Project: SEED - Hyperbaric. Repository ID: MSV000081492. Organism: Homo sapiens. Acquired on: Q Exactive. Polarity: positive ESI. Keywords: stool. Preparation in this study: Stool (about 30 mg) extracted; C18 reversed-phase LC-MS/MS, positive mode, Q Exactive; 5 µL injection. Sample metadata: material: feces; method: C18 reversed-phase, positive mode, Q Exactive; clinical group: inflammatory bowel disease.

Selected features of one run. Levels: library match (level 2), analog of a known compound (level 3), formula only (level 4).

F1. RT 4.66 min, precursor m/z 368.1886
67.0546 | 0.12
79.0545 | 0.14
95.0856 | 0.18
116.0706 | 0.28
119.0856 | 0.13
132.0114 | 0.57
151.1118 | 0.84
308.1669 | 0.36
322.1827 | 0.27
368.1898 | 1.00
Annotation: Likely formula C19H29NO4S ([M+H]+, ion C19H30NO4S+).
Peak assignments: m/z 368.1898 precursor; m/z 322.1827 C18H28NO2S+ (loss of CH2O2); m/z 308.1669 C17H26NO2S+ (loss of C2H4O2); m/z 151.1118 C10H15O+; m/z 132.0114 C4H6NO2S+; m/z 119.0856 C9H11+; m/z 116.0706 C5H10NO2+; m/z 95.0856 C7H11+; m/z 79.0545 C6H7+; m/z 67.0546 C5H7+

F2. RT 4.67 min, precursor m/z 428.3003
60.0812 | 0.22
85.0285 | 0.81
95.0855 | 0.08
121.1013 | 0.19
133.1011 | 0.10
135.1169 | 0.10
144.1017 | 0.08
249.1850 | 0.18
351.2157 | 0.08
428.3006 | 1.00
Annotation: Level 3: CAR 16:2;O2 | C23H41NO6 | [M+H]+. Only the carbons, unsaturation and extra oxygens of the chain are known.
Peak assignments: m/z 428.3006 precursor; m/z 351.2157 C20H31O5+ (loss of C3H11NO); m/z 249.1850 C16H25O2+; m/z 144.1017 C7H14NO2+; m/z 135.1169 C10H15+; m/z 133.1011 C10H13+; m/z 121.1013 C9H13+; m/z 95.0855 C7H11+; m/z 85.0285 C4H5O2+; m/z 60.0812 C3H10N+

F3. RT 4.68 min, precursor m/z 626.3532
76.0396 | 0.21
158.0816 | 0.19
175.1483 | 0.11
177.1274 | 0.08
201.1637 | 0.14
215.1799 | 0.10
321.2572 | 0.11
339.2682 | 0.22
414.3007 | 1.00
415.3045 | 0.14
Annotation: Likely formula C32H51NO11 ([M+H]+, ion C32H52NO11+). Class: Steroids and steroid derivatives.
Peak assignments: m/z 414.3007 C26H40NO3+; m/z 339.2682 C24H35O+; m/z 321.2572 C24H33+; m/z 215.1799 C16H23+; m/z 201.1637 C15H21+; m/z 177.1274 C12H17O+; m/z 175.1483 C13H19+; m/z 158.0816 C7H12NO3+; m/z 76.0396 C2H6NO2+
Structure candidates for C32H51NO11 [M+H]+, most likely first: Glycochenodeoxycholic acid 3-glucuronide, CC(CCC(=O)NCC(=O)O)C1CCC2C3C(O)CC4CC(OC5OC(C(=O)O)C(O)C(O)C5O)CCC4(C)C3CCC12C (17%); CC(CCC(=O)NCC(=O)O)C1CCC2C3CCC4CC(OC5OC(C(=O)O)C(O)C(O)C5O)CCC4(C)C3CC(O)C12C (in silico) (12%); other (71%)

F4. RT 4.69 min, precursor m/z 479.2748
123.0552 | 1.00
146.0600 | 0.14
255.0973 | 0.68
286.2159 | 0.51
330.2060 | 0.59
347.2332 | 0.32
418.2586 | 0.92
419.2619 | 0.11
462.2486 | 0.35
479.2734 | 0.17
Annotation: Ion formula C25H39N2O7+; adduct and structure open.
Peak assignments: m/z 479.2734 precursor; m/z 462.2486 C25H36NO7+ (loss of NH3); m/z 418.2586 C24H36NO5+ (loss of CH3NO2); m/z 347.2332 C20H31N2O3+; m/z 330.2060 C20H28NO3+; m/z 286.2159 C19H28NO+; m/z 255.0973 C11H15N2O5+; m/z 146.0600 C9H8NO+; m/z 123.0552 C6H7N2O+

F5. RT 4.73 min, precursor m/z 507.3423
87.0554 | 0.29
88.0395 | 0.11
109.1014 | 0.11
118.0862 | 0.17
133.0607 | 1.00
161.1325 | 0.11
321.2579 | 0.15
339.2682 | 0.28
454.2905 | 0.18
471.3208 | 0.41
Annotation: Putatively Asn-UDCA (C28H46N2O6, [M+H]+): CC(CCC(=O)NC(CC(N)=O)C(=O)O)C1CCC2C3C(O)CC4CC(O)CCC4(C)C3CCC12C Alternative with the same formula: Asn-HDCA (CC(CCC(=O)NC(CC(N)=O)C(=O)O)C1CCC2C3CC(O)C4CC(O)CCC4(C)C3CCC12C).
Peak assignments: m/z 471.3208 C28H43N2O4+ (loss of 2 H2O); m/z 339.2682 C24H35O+; m/z 161.1325 C12H17+; m/z 133.0607 C4H9N2O3+; m/z 109.1014 C8H13+; m/z 88.0395 C3H6NO2+; m/z 87.0554 C3H7N2O+

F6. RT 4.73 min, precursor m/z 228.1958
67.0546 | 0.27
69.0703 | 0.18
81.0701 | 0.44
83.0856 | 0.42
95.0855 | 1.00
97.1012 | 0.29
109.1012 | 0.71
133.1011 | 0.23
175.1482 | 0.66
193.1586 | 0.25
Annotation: Ion formula C13H26NO2+; adduct and structure open. Class: Fatty Acyls.
Peak assignments: m/z 193.1586 C13H21O+ (loss of H2O + NH3); m/z 175.1482 C13H19+ (loss of 2 H2O + NH3); m/z 133.1011 C10H13+ (loss of C3H13NO2); m/z 109.1012 C8H13+; m/z 97.1012 C7H13+; m/z 95.0855 C7H11+; m/z 83.0856 C6H11+; m/z 81.0701 C6H9+; m/z 69.0703 C5H9+; m/z 67.0546 C5H7+

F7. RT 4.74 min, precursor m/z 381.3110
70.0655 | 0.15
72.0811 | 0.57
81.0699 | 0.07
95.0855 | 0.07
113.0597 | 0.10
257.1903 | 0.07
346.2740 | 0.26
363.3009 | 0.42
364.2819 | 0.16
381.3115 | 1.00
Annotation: Ion formula C22H41N2O3+; adduct and structure open.
Peak assignments: m/z 381.3115 precursor; m/z 363.3009 C22H39N2O2+ (loss of H2O); m/z 346.2740 C22H36NO2+ (loss of H2O + NH3); m/z 113.0597 C6H9O2+; m/z 95.0855 C7H11+; m/z 81.0699 C6H9+; m/z 72.0811 C4H10N+; m/z 70.0655 C4H8N+

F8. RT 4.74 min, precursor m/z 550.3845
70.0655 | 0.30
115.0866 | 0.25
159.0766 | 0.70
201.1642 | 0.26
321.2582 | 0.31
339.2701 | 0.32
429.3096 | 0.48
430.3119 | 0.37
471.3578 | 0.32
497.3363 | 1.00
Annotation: Tentative: Citrulline-UDCA (C30H51N3O6, [M+H]+), CC(CCC(=O)NC(CCCNC(N)=O)C(=O)O)C1CCC2C3C(O)CC4CC(O)CCC4(C)C3CCC12C, or a close isomer. The spectrum does not separate it from Citrulline-HDCA (CC(CCC(=O)NC(CCCNC(N)=O)C(=O)O)C1CCC2C3CC(O)C4CC(O)CCC4(C)C3CCC12C).
Peak assignments: m/z 497.3363 C30H45N2O4+ (loss of 2 H2O + NH3); m/z 471.3578 C29H47N2O3+ (loss of CH5NO3); m/z 201.1642 C15H21+; m/z 159.0766 C6H11N2O3+; m/z 115.0866 C5H11N2O+

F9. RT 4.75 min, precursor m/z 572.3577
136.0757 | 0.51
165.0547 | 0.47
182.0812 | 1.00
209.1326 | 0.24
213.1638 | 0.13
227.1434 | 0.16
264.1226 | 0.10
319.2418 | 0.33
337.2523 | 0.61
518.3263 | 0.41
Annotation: C33H49NO7, seen as [M+H]+. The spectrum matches Tyr-CA, C12(C)C(O)CC3C(C(O)CC4CC(O)CCC43C)C1CCC2C(C)CCC(=O)NC(Cc1ccc(O)cc1)C(=O)O (MSI level 2).
Peak assignments: m/z 518.3263 C33H44NO4+ (loss of 3 H2O); m/z 337.2523 C24H33O+; m/z 319.2418 C24H31+; m/z 264.1226 C14H18NO4+ (piece *C(C)CCC(=O)NC(Cc1ccc(O)cc1)C(=O)O); m/z 227.1434 C16H19O+; m/z 213.1638 C16H21+; m/z 209.1326 C16H17+; m/z 182.0812 C9H12NO3+ (piece *NC(Cc1ccc(O)cc1)C(=O)O); m/z 165.0547 C9H9O3+ (piece *C(Cc1ccc(O)cc1)C(=O)O); m/z 136.0757 C8H10NO+ tyrosine immonium

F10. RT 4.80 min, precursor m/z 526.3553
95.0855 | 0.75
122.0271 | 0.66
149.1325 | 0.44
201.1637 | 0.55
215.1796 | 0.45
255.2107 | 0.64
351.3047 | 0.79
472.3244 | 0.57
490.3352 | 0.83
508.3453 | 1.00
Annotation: Ion formula C29H52NO5S+; adduct and structure open. Class: Steroids and steroid derivatives.
Peak assignments: m/z 508.3453 C29H50NO4S+ (loss of H2O); m/z 490.3352 C29H48NO3S+ (loss of 2 H2O); m/z 472.3244 C29H46NO2S+ (loss of 3 H2O); m/z 351.3047 C26H39+; m/z 255.2107 C19H27+; m/z 215.1796 C16H23+; m/z 201.1637 C15H21+; m/z 149.1325 C11H17+; m/z 122.0271 C3H8NO2S+; m/z 95.0855 C7H11+

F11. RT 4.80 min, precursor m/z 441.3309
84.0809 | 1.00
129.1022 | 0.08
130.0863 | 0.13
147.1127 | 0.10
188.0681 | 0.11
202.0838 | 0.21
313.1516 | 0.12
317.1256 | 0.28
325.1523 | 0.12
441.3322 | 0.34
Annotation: Likely formula C24H44N2O5 ([M+H]+, ion C24H45N2O5+). Class: Carboxylic acids and derivatives.
Peak assignments: m/z 441.3322 precursor; m/z 147.1127 C6H15N2O2+; m/z 130.0863 C6H12NO2+; m/z 129.1022 C6H13N2O+; m/z 84.0809 C5H10N+

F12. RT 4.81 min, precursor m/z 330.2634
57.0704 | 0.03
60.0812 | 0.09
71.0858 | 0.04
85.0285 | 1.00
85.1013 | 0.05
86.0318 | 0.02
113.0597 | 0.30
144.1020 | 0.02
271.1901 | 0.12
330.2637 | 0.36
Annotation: Fragments are those of a acylcarnitine. Mass fits CAR 11:0, C18H35NO4, as [M+H]+.
Peak assignments: m/z 330.2637 precursor; m/z 271.1901 C15H27O4+ (loss of C3H9N); m/z 113.0597 C6H9O2+; m/z 85.1013 C6H13+; m/z 85.0285 C4H5O2+; m/z 71.0858 C5H11+; m/z 60.0812 C3H10N+

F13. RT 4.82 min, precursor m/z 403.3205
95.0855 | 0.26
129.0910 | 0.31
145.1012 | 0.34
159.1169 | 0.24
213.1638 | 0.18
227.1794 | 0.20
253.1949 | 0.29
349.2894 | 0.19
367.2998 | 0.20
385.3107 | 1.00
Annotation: Ion formula C26H43O3+; adduct and structure open. Class: Steroids and steroid derivatives.
Peak assignments: m/z 385.3107 C26H41O2+ (loss of H2O); m/z 367.2998 C26H39O+ (loss of 2 H2O); m/z 349.2894 C26H37+ (loss of 3 H2O); m/z 227.1794 C17H23+; m/z 213.1638 C16H21+; m/z 159.1169 C12H15+; m/z 145.1012 C11H13+; m/z 129.0910 C7H13O2+; m/z 95.0855 C7H11+

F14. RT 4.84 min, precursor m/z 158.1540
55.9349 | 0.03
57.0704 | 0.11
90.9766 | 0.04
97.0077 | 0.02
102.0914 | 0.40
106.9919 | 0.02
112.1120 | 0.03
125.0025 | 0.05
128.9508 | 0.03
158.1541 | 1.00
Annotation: Ion formula C9H20NO+; adduct and structure open.
Peak assignments: m/z 158.1541 precursor; m/z 112.1120 C7H14N+ (loss of C2H6O); m/z 102.0914 C5H12NO+ (loss of C4H8); m/z 57.0704 C4H9+

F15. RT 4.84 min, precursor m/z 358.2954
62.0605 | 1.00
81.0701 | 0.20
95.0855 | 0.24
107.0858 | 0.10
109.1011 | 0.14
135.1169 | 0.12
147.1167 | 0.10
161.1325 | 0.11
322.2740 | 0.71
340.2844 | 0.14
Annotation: Ion formula C20H40NO4+; adduct and structure open. Class: Organonitrogen compounds.
Peak assignments: m/z 340.2844 C20H38NO3+ (loss of H2O); m/z 322.2740 C20H36NO2+ (loss of 2 H2O); m/z 161.1325 C12H17+; m/z 147.1167 C11H15+; m/z 135.1169 C10H15+; m/z 109.1011 C8H13+; m/z 107.0858 C8H11+; m/z 95.0855 C7H11+; m/z 81.0701 C6H9+; m/z 62.0605 C2H8NO+

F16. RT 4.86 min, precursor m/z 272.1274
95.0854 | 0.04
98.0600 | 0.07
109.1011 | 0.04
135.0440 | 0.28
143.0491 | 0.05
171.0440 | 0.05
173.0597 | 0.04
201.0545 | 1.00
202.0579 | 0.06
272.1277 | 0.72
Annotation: C16H17NO3, [M+H]+: Piperyline or an isomer (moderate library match). O=C(C=CC=Cc1ccc2c(c1)OCO2)N1CCCC1. (Organoheterocyclic compounds / Benzodioxoles).
Peak assignments: m/z 272.1277 precursor; m/z 201.0545 C12H9O3+ (loss of C4H9N); m/z 173.0597 C11H9O2+ (loss of C5H9NO); m/z 171.0440 C11H7O2+; m/z 143.0491 C10H7O+; m/z 135.0440 C8H7O2+; m/z 98.0600 C5H8NO+

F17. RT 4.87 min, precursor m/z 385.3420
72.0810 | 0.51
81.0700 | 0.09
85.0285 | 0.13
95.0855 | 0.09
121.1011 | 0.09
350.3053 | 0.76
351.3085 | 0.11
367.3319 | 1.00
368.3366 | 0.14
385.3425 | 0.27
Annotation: Likely formula C22H44N2O3 ([M+H]+, ion C22H45N2O3+).
Peak assignments: m/z 385.3425 precursor; m/z 367.3319 C22H43N2O2+ (loss of H2O); m/z 350.3053 C22H40NO2+ (loss of H2O + NH3); m/z 121.1011 C9H13+; m/z 95.0855 C7H11+; m/z 85.0285 C4H5O2+; m/z 81.0700 C6H9+; m/z 72.0810 C4H10N+

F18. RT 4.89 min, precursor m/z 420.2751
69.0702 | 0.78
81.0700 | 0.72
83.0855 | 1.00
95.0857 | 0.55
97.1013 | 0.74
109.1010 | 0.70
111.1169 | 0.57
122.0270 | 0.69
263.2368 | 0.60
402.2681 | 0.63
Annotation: Likely formula C21H41NO5S ([M+H]+, ion C21H42NO5S+).
Peak assignments: m/z 402.2681 C21H40NO4S+ (loss of H2O); m/z 263.2368 C18H31O+; m/z 122.0270 C3H8NO2S+; m/z 111.1169 C8H15+; m/z 109.1010 C8H13+; m/z 97.1013 C7H13+; m/z 95.0857 C7H11+; m/z 83.0855 C6H11+; m/z 81.0700 C6H9+; m/z 69.0702 C5H9+

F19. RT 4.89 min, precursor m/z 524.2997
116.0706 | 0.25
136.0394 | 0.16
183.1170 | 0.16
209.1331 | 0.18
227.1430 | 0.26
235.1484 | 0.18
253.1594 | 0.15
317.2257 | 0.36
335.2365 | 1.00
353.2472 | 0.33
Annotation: Ion formula probably C31H42NO6+.
Peak assignments: m/z 353.2472 C24H33O2+; m/z 335.2365 C24H31O+; m/z 317.2257 C24H29+; m/z 253.1594 C18H21O+; m/z 235.1484 C18H19+; m/z 227.1430 C16H19O+; m/z 209.1331 C16H17+; m/z 183.1170 C14H15+; m/z 136.0394 C7H6NO2+; m/z 116.0706 C5H10NO2+

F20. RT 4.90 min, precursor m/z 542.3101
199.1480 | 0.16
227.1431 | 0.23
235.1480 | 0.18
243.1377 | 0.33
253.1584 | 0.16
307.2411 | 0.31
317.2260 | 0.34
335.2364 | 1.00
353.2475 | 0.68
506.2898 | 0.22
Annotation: Ion formula C31H44NO7+; adduct and structure open. Another ion of the same compound would help confirm this.
Peak assignments: m/z 506.2898 C31H40NO5+ (loss of 2 H2O); m/z 353.2475 C24H33O2+; m/z 335.2364 C24H31O+; m/z 317.2260 C24H29+; m/z 307.2411 C23H31+; m/z 253.1584 C18H21O+; m/z 243.1377 C16H19O2+; m/z 235.1480 C18H19+; m/z 227.1431 C16H19O+; m/z 199.1480 C15H19+

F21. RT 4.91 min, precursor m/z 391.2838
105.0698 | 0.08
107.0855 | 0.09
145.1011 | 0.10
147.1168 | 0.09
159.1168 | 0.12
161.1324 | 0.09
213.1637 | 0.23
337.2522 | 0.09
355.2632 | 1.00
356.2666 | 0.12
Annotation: C24H40O5, seen as [M+H-H2O]+. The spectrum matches cholic acid, CC(CCC(=O)O)C1CCC2C3C(O)CC4CC(O)CCC4(C)C3CC(O)C12C (MSI level 2). The spectrum does not separate it from 1,3,12-Trihydroxycholan-24-oic acid (CC(CCC(=O)O)C1CCC2C3CCC4CC(O)CC(O)C4(C)C3CC(O)C12C). Belongs to Steroids and steroid derivatives.
Peak assignments: m/z 355.2632 C24H35O2+ (loss of 2 H2O); m/z 337.2522 C24H33O+ (loss of 3 H2O); m/z 213.1637 C16H21+; m/z 161.1324 C12H17+; m/z 159.1168 C12H15+; m/z 147.1168 C11H15+; m/z 145.1011 C11H13+; m/z 107.0855 C8H11+; m/z 105.0698 C8H9+

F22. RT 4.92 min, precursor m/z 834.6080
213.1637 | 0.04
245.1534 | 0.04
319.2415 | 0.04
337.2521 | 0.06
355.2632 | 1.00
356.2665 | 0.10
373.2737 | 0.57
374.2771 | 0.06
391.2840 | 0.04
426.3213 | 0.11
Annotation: Ion formula C48H84NO10+; adduct and structure open.
Peak assignments: m/z 426.3213 C24H44NO5+; m/z 373.2737 C24H37O3+; m/z 355.2632 C24H35O2+; m/z 337.2521 C24H33O+; m/z 319.2415 C24H31+; m/z 245.1534 C16H21O2+

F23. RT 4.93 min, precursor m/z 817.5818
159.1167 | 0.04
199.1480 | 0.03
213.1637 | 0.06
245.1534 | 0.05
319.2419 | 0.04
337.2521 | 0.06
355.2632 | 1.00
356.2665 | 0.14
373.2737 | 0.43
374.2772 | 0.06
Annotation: Ion formula C48H81O10+; adduct and structure open. Class: Steroids and steroid derivatives.
Peak assignments: m/z 373.2737 C24H37O3+; m/z 355.2632 C24H35O2+; m/z 337.2521 C24H33O+; m/z 319.2419 C24H31+; m/z 245.1534 C16H21O2+; m/z 213.1637 C16H21+; m/z 159.1167 C12H15+
Structure candidates for C24H40O5 [2M+H]+, most likely first: cholic acid, CC(CCC(=O)O)C1CCC2C3C(O)CC4CC(O)CCC4(C)C3CC(O)C12C (30%); other (70%)

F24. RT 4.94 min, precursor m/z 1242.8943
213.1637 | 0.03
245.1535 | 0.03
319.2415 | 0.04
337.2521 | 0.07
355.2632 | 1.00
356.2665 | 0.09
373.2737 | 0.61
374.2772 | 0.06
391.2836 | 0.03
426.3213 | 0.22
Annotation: Unknown.

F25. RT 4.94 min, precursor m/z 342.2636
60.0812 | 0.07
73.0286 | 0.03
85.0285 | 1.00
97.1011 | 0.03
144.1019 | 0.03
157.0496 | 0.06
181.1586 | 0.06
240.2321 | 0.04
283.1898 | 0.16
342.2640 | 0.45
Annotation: acylcarnitine; CAR 12:1; C19H35NO4; [M+H]+. Double-bond position and branching are not determined.
Peak assignments: m/z 342.2640 precursor; m/z 283.1898 C16H27O4+ (loss of C3H9N); m/z 181.1586 C12H21O+; m/z 157.0496 C7H9O4+; m/z 85.0285 C4H5O2+; m/z 60.0812 C3H10N+

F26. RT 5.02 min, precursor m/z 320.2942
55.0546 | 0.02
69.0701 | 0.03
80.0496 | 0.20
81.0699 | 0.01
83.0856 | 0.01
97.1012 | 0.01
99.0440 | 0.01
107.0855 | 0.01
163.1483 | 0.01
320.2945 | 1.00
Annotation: Likely formula C21H38NO ([M]+, ion C21H38NO+). Class: Pyridines and derivatives.
Peak assignments: m/z 320.2945 precursor; m/z 163.1483 C12H19+; m/z 97.1012 C7H13+; m/z 83.0856 C6H11+; m/z 81.0699 C6H9+; m/z 80.0496 C5H6N+; m/z 69.0701 C5H9+; m/z 55.0546 C4H7+
Structure candidates for C21H38NO [M]+, most likely first: 16-pyridin-1-ium-1-ylhexadecan-1-ol, OCCCCCCCCCCCCCCCC[n+]1ccccc1 (16%); other (84%)

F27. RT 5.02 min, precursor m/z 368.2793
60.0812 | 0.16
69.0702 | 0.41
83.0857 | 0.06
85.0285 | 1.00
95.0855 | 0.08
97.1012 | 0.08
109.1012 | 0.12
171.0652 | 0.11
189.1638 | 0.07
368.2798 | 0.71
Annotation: Fragments are those of a acylcarnitine. Mass fits CAR 14:2, C21H37NO4, as [M+H]+.
Peak assignments: m/z 368.2798 precursor; m/z 189.1638 C14H21+; m/z 171.0652 C8H11O4+; m/z 109.1012 C8H13+; m/z 97.1012 C7H13+; m/z 95.0855 C7H11+; m/z 85.0285 C4H5O2+; m/z 83.0857 C6H11+; m/z 69.0702 C5H9+; m/z 60.0812 C3H10N+

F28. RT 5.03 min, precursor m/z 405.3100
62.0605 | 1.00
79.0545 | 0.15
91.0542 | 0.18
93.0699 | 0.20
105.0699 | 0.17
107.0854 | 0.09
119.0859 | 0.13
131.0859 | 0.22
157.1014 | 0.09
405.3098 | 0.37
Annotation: Ion formula probably C24H41N2O3+.
Peak assignments: m/z 405.3098 precursor; m/z 157.1014 C12H13+; m/z 131.0859 C10H11+; m/z 119.0859 C9H11+; m/z 107.0854 C8H11+; m/z 105.0699 C8H9+; m/z 93.0699 C7H9+; m/z 91.0542 C7H7+; m/z 79.0545 C6H7+; m/z 62.0605 C2H8NO+

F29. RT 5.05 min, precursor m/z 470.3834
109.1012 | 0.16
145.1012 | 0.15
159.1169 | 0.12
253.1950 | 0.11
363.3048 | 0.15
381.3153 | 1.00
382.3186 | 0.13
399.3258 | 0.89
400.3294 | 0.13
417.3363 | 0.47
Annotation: Likely formula C27H48O5 ([M+NH4]+, ion C27H52NO5+). Class: Steroids and steroid derivatives.
Peak assignments: m/z 417.3363 C27H45O3+ (loss of 2 H2O + NH3); m/z 399.3258 C27H43O2+ (loss of H9NO3); m/z 381.3153 C27H41O+ (loss of H11NO4); m/z 253.1950 C19H25+; m/z 159.1169 C12H15+; m/z 145.1012 C11H13+; m/z 109.1012 C8H13+
Structure candidates for C27H48O5 [M+NH4]+, most likely first: 5beta-Bufol, CC(CCCC(C)(O)CO)C1CCC2C3C(O)CC4CC(O)CCC4(C)C3CC(O)C12C (14%); 5b-Cholestane-3a,7a,12a,24,25-pentol, CC(CCC(O)C(C)(C)O)C1CCC2C3C(O)CC4CC(O)CCC4(C)C3CC(O)C12C (8%); 5b-Cholestane-3a,7a,12a,23R,25-pentol, CC(CC(O)CC(C)(C)O)C1CCC2C3C(O)CC4CC(O)CCC4(C)C3CC(O)C12C (5%); 5beta-cholestane-3alpha,7alpha,12alpha,24,26-pentol, CC(CO)C(O)CCC(C)C1CCC2C3C(O)CC4CC(O)CCC4(C)C3CC(O)C12C (4%); other (69%)

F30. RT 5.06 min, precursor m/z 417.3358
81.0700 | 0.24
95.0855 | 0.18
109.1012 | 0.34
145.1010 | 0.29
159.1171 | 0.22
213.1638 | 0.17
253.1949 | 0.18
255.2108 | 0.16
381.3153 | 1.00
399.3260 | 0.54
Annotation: Ion formula C27H45O3+; adduct and structure open. Class: Steroids and steroid derivatives.
Peak assignments: m/z 399.3260 C27H43O2+ (loss of H2O); m/z 381.3153 C27H41O+ (loss of 2 H2O); m/z 255.2108 C19H27+; m/z 213.1638 C16H21+; m/z 159.1171 C12H15+; m/z 145.1010 C11H13+; m/z 109.1012 C8H13+; m/z 95.0855 C7H11+; m/z 81.0700 C6H9+

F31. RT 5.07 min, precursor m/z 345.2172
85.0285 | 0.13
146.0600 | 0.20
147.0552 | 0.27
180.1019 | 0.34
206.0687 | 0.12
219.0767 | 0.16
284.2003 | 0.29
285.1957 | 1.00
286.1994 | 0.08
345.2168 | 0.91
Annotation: Likely formula C20H28N2O3 ([M+H]+, ion C20H29N2O3+).
Peak assignments: m/z 345.2168 precursor; m/z 285.1957 C18H25N2O+ (loss of C2H4O2); m/z 284.2003 C19H26NO+ (loss of CH3NO2); m/z 219.0767 C11H11N2O3+; m/z 206.0687 C10H10N2O3+•; m/z 180.1019 C10H14NO2+; m/z 147.0552 C8H7N2O+; m/z 146.0600 C9H8NO+; m/z 85.0285 C4H5O2+

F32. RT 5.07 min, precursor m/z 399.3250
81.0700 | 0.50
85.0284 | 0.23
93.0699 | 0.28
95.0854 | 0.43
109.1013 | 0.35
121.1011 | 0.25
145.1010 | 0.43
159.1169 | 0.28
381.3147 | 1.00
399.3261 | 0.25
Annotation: Ion formula C27H43O2+; adduct and structure open. Class: Steroids and steroid derivatives.
Peak assignments: m/z 399.3261 precursor; m/z 381.3147 C27H41O+ (loss of H2O); m/z 159.1169 C12H15+; m/z 145.1010 C11H13+; m/z 121.1011 C9H13+; m/z 109.1013 C8H13+; m/z 95.0854 C7H11+; m/z 93.0699 C7H9+; m/z 85.0284 C4H5O2+; m/z 81.0700 C6H9+

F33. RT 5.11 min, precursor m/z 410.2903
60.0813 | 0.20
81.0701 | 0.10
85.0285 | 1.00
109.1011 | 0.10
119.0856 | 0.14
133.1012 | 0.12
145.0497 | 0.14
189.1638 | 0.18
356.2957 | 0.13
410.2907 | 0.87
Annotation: CAR 16:3;O, C23H39NO5, [M+H]+; acylcarnitine by its class-specific fragments. Only the carbons, unsaturation and extra oxygens of the chain are known.
Peak assignments: m/z 410.2907 precursor; m/z 189.1638 C14H21+; m/z 145.0497 C6H9O4+; m/z 133.1012 C10H13+; m/z 119.0856 C9H11+; m/z 109.1011 C8H13+; m/z 85.0285 C4H5O2+; m/z 81.0701 C6H9+; m/z 60.0813 C3H10N+

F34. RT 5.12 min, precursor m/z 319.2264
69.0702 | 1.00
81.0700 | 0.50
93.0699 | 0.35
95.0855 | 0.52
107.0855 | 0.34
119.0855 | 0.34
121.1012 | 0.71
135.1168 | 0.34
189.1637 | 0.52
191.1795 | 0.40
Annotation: Formula only (level 4): ion C20H31O3+; adduct uncertain.
Peak assignments: m/z 191.1795 C14H23+; m/z 189.1637 C14H21+; m/z 135.1168 C10H15+; m/z 121.1012 C9H13+; m/z 119.0855 C9H11+; m/z 107.0855 C8H11+; m/z 95.0855 C7H11+; m/z 93.0699 C7H9+; m/z 81.0700 C6H9+; m/z 69.0702 C5H9+

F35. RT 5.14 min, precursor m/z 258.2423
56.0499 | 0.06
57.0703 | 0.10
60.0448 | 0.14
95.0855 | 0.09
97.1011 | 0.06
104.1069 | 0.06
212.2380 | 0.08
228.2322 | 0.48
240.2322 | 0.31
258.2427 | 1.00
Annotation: Ion formula C15H32NO2+; adduct and structure open.
Peak assignments: m/z 258.2427 precursor; m/z 240.2322 C15H30NO+ (loss of H2O); m/z 228.2322 C14H30NO+ (loss of CH2O); m/z 212.2380 C14H30N+ (loss of CH2O2); m/z 104.1069 C5H14NO+; m/z 97.1011 C7H13+; m/z 95.0855 C7H11+; m/z 60.0448 C2H6NO+; m/z 57.0703 C4H9+; m/z 56.0499 C3H6N+

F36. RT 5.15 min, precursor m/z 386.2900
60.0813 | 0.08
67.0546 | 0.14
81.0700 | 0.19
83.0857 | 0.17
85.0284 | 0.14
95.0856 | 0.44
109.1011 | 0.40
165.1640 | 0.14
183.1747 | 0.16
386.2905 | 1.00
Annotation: Ion formula C21H40NO5+; adduct and structure open.
Peak assignments: m/z 386.2905 precursor; m/z 183.1747 C12H23O+; m/z 165.1640 C12H21+; m/z 109.1011 C8H13+; m/z 95.0856 C7H11+; m/z 85.0284 C4H5O2+; m/z 83.0857 C6H11+; m/z 81.0700 C6H9+; m/z 67.0546 C5H7+; m/z 60.0813 C3H10N+

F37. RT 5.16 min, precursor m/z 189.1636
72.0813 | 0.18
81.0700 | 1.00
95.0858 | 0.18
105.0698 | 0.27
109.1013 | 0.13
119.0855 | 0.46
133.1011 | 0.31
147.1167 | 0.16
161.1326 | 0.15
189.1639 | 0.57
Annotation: Ion formula C14H21+; adduct and structure open. May be an in-source fragment of F33.
Peak assignments: m/z 189.1639 precursor; m/z 161.1326 C12H17+ (loss of C2H4); m/z 147.1167 C11H15+ (loss of C3H6); m/z 133.1011 C10H13+ (loss of C4H8); m/z 119.0855 C9H11+ (loss of C5H10); m/z 109.1013 C8H13+ (loss of C6H8); m/z 105.0698 C8H9+ (loss of C6H12); m/z 95.0858 C7H11+ (loss of C7H10); m/z 81.0700 C6H9+

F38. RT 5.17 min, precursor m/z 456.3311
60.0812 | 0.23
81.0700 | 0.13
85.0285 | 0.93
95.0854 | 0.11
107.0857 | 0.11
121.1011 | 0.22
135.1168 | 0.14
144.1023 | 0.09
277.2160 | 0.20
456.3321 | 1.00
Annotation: Lipid: CAR 18:2;O2 (C25H45NO6, [M+H]+).
Peak assignments: m/z 456.3321 precursor; m/z 277.2160 C18H29O2+; m/z 144.1023 C7H14NO2+; m/z 135.1168 C10H15+; m/z 121.1011 C9H13+; m/z 107.0857 C8H11+; m/z 95.0854 C7H11+; m/z 85.0285 C4H5O2+; m/z 81.0700 C6H9+; m/z 60.0812 C3H10N+
